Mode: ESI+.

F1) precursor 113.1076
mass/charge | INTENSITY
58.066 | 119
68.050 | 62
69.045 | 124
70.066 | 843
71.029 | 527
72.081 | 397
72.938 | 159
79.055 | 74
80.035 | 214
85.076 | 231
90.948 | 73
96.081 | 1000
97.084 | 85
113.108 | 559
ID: Composition C6H13N2+; not identified further. Estimated probability 1.00. Eluted at 4.5 min.
Fragment ions: m/z 113.108 precursor | m/z 96.081 C6H10N+ (NH3 lost) | m/z 85.076 C4H9N2+ (C2H4 lost) | m/z 72.081 C4H10N+ (C2H3N lost) | m/z 70.066 C4H8N+ (C2H5N lost) | m/z 69.045 C3H5N2+ (C3H8 lost) | m/z 68.050 C4H6N+ (C2H7N lost) | m/z 58.066 C3H8N+ (C3H5N lost)

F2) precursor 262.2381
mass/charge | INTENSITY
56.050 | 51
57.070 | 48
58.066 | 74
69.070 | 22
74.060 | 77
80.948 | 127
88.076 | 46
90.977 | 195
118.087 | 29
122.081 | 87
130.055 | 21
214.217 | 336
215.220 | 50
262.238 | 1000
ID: Composition C14H32NO3+; not identified further. Estimated probability 0.94. Eluted at 4.5 min.
Fragment ions: m/z 262.238 precursor | m/z 214.217 C13H28NO+ (CH4O2 lost) | m/z 122.081 C4H12NO3+ | m/z 118.087 C5H12NO2+ | m/z 88.076 C4H10NO+ | m/z 74.060 C3H8NO+ | m/z 69.070 C5H9+ | m/z 58.066 C3H8N+ | m/z 57.070 C4H9+ | m/z 56.050 C3H6N+
Candidates for C14H32NO3 [M]+, with the chance of each: CCCCCCCCCC[N+](O)(CCO)CCO (in silico), p=0.15 | none of these, p=0.85

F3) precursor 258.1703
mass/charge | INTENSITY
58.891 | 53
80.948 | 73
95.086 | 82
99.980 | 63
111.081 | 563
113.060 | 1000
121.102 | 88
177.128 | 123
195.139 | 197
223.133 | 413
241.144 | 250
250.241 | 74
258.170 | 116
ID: Likely formula C13H20O4 ([M+NH4]+, ion C13H24NO4+). Class: Lactones. Estimated probability 0.97. Eluted at 4.6 min.
Fragment ions: m/z 258.170 precursor | m/z 241.144 C13H21O4+ (NH3 lost) | m/z 223.133 C13H19O3+ (H2O + NH3 lost) | m/z 195.139 C12H19O2+ (CH5NO2 lost) | m/z 177.128 C12H17O+ (CH7NO3 lost) | m/z 121.102 C9H13+ | m/z 113.060 C6H9O2+ | m/z 111.081 C7H11O+ | m/z 95.086 C7H11+

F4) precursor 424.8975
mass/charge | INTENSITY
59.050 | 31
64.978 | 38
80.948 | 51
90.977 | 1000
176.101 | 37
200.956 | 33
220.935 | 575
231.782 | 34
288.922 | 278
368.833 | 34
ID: Not annotated. Eluted at 4.6 min.

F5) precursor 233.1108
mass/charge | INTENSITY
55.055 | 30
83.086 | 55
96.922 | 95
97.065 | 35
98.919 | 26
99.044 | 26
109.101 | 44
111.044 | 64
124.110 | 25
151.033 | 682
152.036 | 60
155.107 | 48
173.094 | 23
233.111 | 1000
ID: Likely formula C13H16N2S ([M+H]+, ion C13H17N2S+). Estimated probability 0.90. Eluted at 4.6 min.
Fragment ions: m/z 233.111 precursor | m/z 151.033 C7H7N2S+ (C6H10 lost) | m/z 109.101 C8H13+ | m/z 83.086 C6H11+ | m/z 55.055 C4H7+

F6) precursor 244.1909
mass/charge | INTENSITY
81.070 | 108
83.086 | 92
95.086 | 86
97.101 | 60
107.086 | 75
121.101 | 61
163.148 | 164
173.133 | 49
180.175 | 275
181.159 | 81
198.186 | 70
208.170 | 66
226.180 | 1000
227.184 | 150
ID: Likely formula C13H25NO3 ([M+H]+, ion C13H26NO3+). Class: Fatty Acyls. Estimated probability 0.98. Eluted at 4.8 min.
Fragment ions: m/z 226.180 C13H24NO2+ (H2O lost) | m/z 208.170 C13H22NO+ (2 H2O lost) | m/z 198.186 C12H24NO+ (CH2O2 lost) | m/z 181.159 C12H21O+ (CH5NO2 lost) | m/z 180.175 C12H22N+ (CH2O2 + H2O lost) | m/z 173.133 C13H17+ (H9NO3 lost) | m/z 163.148 C12H19+ (CH7NO3 lost) | m/z 121.101 C9H13+ | m/z 107.086 C8H11+ | m/z 97.101 C7H13+ | m/z 95.086 C7H11+ | m/z 83.086 C6H11+ | m/z 81.070 C6H9+
Candidates for C13H25NO3 [M+H]+, with the chance of each: 13-amino-13-oxotridecanoic acid, NC(=O)CCCCCCCCCCCC(=O)O (in silico), p=0.21 | none of these, p=0.79

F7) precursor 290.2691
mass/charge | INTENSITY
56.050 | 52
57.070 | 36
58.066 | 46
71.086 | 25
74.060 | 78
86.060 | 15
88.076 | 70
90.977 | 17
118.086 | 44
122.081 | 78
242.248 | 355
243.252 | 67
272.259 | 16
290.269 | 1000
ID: Likely formula C16H35NO3 ([M+H]+, ion C16H36NO3+). Estimated probability 0.90. Eluted at 5.0 min.
Fragment ions: m/z 290.269 precursor | m/z 272.259 C16H34NO2+ (H2O lost) | m/z 242.248 C15H32NO+ (CH4O2 lost) | m/z 122.081 C4H12NO3+ | m/z 118.086 C5H12NO2+ | m/z 88.076 C4H10NO+ | m/z 86.060 C4H8NO+ | m/z 74.060 C3H8NO+ | m/z 71.086 C5H11+ | m/z 58.066 C3H8N+ | m/z 57.070 C4H9+ | m/z 56.050 C3H6N+
Candidates for C16H35NO3 [M+H]+, with the chance of each: N,N-bis(2-hydroxyethyl)dodecan-1-amine oxide, CCCCCCCCCCCC[N+]([O-])(CCO)CCO, p=0.49 | none of these, p=0.51

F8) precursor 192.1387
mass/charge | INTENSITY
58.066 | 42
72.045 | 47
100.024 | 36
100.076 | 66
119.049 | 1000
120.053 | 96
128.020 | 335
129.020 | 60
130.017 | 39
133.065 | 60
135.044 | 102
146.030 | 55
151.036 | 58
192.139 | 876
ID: Composition C12H18NO+; not identified further. Class: Benzene and substituted derivatives. Estimated probability 1.00. Eluted at 5.1 min.
Fragment ions: m/z 192.139 precursor | m/z 133.065 C9H9O+ (C3H9N lost) | m/z 119.049 C8H7O+ (C4H11N lost) | m/z 100.076 C5H10NO+ (C7H8 lost) | m/z 72.045 C3H6NO+ | m/z 58.066 C3H8N+

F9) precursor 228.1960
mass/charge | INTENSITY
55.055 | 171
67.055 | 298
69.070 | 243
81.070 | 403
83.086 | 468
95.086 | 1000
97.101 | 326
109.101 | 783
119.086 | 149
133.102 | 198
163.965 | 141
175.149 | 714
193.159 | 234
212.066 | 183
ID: Composition C13H26NO2+; not identified further. Class: Fatty Acyls. Estimated probability 1.00. Eluted at 5.3 min.
Fragment ions: m/z 193.159 C13H21O+ (H2O + NH3 lost) | m/z 175.149 C13H19+ (2 H2O + NH3 lost) | m/z 133.102 C10H13+ (C3H13NO2 lost) | m/z 119.086 C9H11+ | m/z 109.101 C8H13+ | m/z 97.101 C7H13+ | m/z 95.086 C7H11+ | m/z 83.086 C6H11+ | m/z 81.070 C6H9+ | m/z 69.070 C5H9+ | m/z 67.055 C5H7+ | m/z 55.055 C4H7+

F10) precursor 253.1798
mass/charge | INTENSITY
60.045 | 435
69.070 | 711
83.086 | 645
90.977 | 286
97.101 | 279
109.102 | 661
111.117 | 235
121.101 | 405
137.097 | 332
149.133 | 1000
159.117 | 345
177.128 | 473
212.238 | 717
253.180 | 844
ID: Composition C15H25O3+; not identified further. Estimated probability 0.97. Eluted at 5.3 min.
Fragment ions: m/z 253.180 precursor | m/z 177.128 C12H17O+ (C3H8O2 lost) | m/z 159.117 C12H15+ (C3H10O3 lost) | m/z 149.133 C11H17+ | m/z 137.097 C9H13O+ | m/z 121.101 C9H13+ | m/z 111.117 C8H15+ | m/z 109.102 C8H13+ | m/z 97.101 C7H13+ | m/z 83.086 C6H11+ | m/z 69.070 C5H9+

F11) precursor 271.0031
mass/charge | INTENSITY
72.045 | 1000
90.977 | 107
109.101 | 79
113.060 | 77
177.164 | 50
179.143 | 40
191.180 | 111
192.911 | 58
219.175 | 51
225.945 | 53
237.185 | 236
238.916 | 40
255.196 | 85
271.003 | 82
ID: Likely formula C10H10N2OS3 ([M+H]+, ion C10H11N2OS3+). Class: Benzothiazoles. Estimated probability 0.90. Eluted at 5.6 min.
Fragment ions: m/z 271.003 precursor | m/z 72.045 C3H6NO+
Candidates for C10H10N2OS3 [M+H]+, with the chance of each: CN(C)C(=O)SSc1nc2ccccc2s1 (in silico), p=0.20 | none of these, p=0.80

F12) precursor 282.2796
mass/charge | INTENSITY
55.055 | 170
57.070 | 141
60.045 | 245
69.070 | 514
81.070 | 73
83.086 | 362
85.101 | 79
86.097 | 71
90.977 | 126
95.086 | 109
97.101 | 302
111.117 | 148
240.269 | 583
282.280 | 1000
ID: Composition C18H36NO+; not identified further. Estimated probability 1.00. Eluted at 5.7 min.
Fragment ions: m/z 282.280 precursor | m/z 240.269 C16H34N+ (C2H2O lost) | m/z 111.117 C8H15+ | m/z 97.101 C7H13+ | m/z 95.086 C7H11+ | m/z 86.097 C5H12N+ | m/z 85.101 C6H13+ | m/z 83.086 C6H11+ | m/z 81.070 C6H9+ | m/z 69.070 C5H9+ | m/z 60.045 C2H6NO+ | m/z 57.070 C4H9+ | m/z 55.055 C4H7+
Candidates, with the chance of each: N-[(E)-hexadec-2-enyl]acetamide, CCCCCCCCCCCCCC=CCNC(C)=O as [M+H]+, p=0.37 | N-[(2S,3R)-3-hydroxyhexadecan-2-yl]acetamide, CCCCCCCCCCCCCC(O)C(C)NC(C)=O as [M+H-H2O]+, p=0.08 | none of these, p=0.55

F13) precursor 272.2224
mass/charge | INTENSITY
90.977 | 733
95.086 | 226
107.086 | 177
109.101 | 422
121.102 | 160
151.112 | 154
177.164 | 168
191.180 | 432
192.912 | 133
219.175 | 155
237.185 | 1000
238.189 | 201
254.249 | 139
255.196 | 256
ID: Likely formula C15H26O3 ([M+NH4]+, ion C15H30NO3+). Estimated probability 0.96. Eluted at 5.7 min.
Fragment ions: m/z 255.196 C15H27O3+ (NH3 lost) | m/z 237.185 C15H25O2+ (H2O + NH3 lost) | m/z 219.175 C15H23O+ (2 H2O + NH3 lost) | m/z 191.180 C14H23+ (CH7NO3 lost) | m/z 177.164 C13H21+ (C2H9NO3 lost) | m/z 121.102 C9H13+ | m/z 109.101 C8H13+ | m/z 107.086 C8H11+ | m/z 95.086 C7H11+

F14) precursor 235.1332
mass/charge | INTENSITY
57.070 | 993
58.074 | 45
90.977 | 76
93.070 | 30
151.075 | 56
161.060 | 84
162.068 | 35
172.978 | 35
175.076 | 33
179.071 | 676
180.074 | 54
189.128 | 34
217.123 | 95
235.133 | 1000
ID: Likely formula C14H18O3 ([M+H]+, ion C14H19O3+). Estimated probability 0.95. Eluted at 5.8 min.
Fragment ions: m/z 235.133 precursor | m/z 217.123 C14H17O2+ (H2O lost) | m/z 179.071 C10H11O3+ (C4H8 lost) | m/z 161.060 C10H9O2+ (C4H10O lost) | m/z 151.075 C9H11O2+ (C5H8O lost) | m/z 57.070 C4H9+
Candidates for C14H18O3 [M+H]+, with the chance of each: 7-tert-butyl-5,8-dihydroxy-3,4-dihydro-2H-naphthalen-1-one, CC(C)(C)c1cc(O)c2c(c1O)C(=O)CCC2, p=0.09 | 1-(3-acetyl-5-tert-butyl-2-hydroxyphenyl)ethanone, CC(=O)c1cc(C(C)(C)C)cc(C(C)=O)c1O, p=0.04 | CC(C)(C)c1cc(C(=O)O)c(O)c2c1CCC2, p=0.04 | none of these, p=0.83

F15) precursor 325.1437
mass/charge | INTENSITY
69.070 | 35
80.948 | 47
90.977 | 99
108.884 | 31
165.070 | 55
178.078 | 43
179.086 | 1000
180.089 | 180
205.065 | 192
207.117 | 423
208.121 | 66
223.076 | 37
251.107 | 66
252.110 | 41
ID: Composition C20H21O4+; not identified further. Estimated probability 1.00. Eluted at 6.5 min.
Fragment ions: m/z 251.107 C17H15O2+ (C3H6O2 lost) | m/z 207.117 C16H15+ | m/z 205.065 C15H9O+ | m/z 179.086 C14H11+ | m/z 165.070 C13H9+

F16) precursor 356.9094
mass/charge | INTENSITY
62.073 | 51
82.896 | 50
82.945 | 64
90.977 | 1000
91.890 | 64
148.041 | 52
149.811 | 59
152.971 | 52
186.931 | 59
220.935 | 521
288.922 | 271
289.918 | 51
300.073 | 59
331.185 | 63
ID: Not annotated. Eluted at 6.5 min.

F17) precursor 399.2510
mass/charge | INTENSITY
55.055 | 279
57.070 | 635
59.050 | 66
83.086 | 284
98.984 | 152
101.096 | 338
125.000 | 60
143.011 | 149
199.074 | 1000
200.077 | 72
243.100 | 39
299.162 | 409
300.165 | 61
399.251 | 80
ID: [M+H]+ of C18H39O7P: Tri(butoxyethyl)phosphate, CCCCOCCOP(=O)(OCCOCCCC)OCCOCCCC. Class: Organic phosphoric acids and derivatives. Estimated probability 0.97. Eluted at 6.6 min.
Fragment ions: m/z 399.251 precursor | m/z 299.162 C12H28O6P+ | m/z 199.074 C6H16O5P+ | m/z 143.011 C2H8O5P+ | m/z 125.000 C2H6O4P+ | m/z 101.096 C6H13O+ | m/z 98.984 H4O4P+ | m/z 83.086 C6H11+ | m/z 59.050 C3H7O+ | m/z 57.070 C4H9+ | m/z 55.055 C4H7+
Candidates for C18H39O7P [M+H]+, with the chance of each: Tri(butoxyethyl)phosphate, CCCCOCCOP(=O)(OCCOCCCC)OCCOCCCC, p=0.97 | none of these, p=0.03

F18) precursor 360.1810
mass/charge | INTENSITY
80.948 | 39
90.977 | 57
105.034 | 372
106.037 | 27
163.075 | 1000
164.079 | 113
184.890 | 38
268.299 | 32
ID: Composition C20H26NO5+; not identified further. This ion alone may not settle the call. Estimated probability 0.97. Eluted at 6.6 min.
Fragment ions: m/z 163.075 C10H11O2+ | m/z 105.034 C7H5O+

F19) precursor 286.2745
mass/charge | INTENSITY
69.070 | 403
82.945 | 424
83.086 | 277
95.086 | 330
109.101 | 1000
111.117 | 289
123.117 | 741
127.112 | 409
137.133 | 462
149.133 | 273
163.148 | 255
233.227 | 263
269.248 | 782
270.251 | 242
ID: Likely formula C17H32O2 ([M+NH4]+, ion C17H36NO2+). Estimated probability 0.94. Eluted at 6.8 min.
Fragment ions: m/z 269.248 C17H33O2+ (NH3 lost) | m/z 233.227 C17H29+ (2 H2O + NH3 lost) | m/z 149.133 C11H17+ | m/z 137.133 C10H17+ | m/z 127.112 C8H15O+ | m/z 123.117 C9H15+ | m/z 111.117 C8H15+ | m/z 109.101 C8H13+ | m/z 95.086 C7H11+ | m/z 83.086 C6H11+ | m/z 69.070 C5H9+

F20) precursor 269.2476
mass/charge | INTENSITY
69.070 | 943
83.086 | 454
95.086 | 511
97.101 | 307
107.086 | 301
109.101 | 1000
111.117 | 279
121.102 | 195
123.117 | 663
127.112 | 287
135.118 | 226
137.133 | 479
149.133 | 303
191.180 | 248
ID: Composition C17H33O2+; not identified further. Estimated probability 1.00. Eluted at 6.8 min.
Fragment ions: m/z 191.180 C14H23+ (C3H10O2 lost) | m/z 137.133 C10H17+ | m/z 135.118 C10H15+ | m/z 127.112 C8H15O+ | m/z 123.117 C9H15+ | m/z 121.102 C9H13+ | m/z 111.117 C8H15+ | m/z 109.101 C8H13+ | m/z 107.086 C8H11+ | m/z 97.101 C7H13+ | m/z 95.086 C7H11+ | m/z 83.086 C6H11+ | m/z 69.070 C5H9+

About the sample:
Mass spectrometer: Q Exactive
Run details: run type: blank
Dataset: Nicotine Feeding Response Metabolomics
Keywords: nicotine, untargetted metabolomics
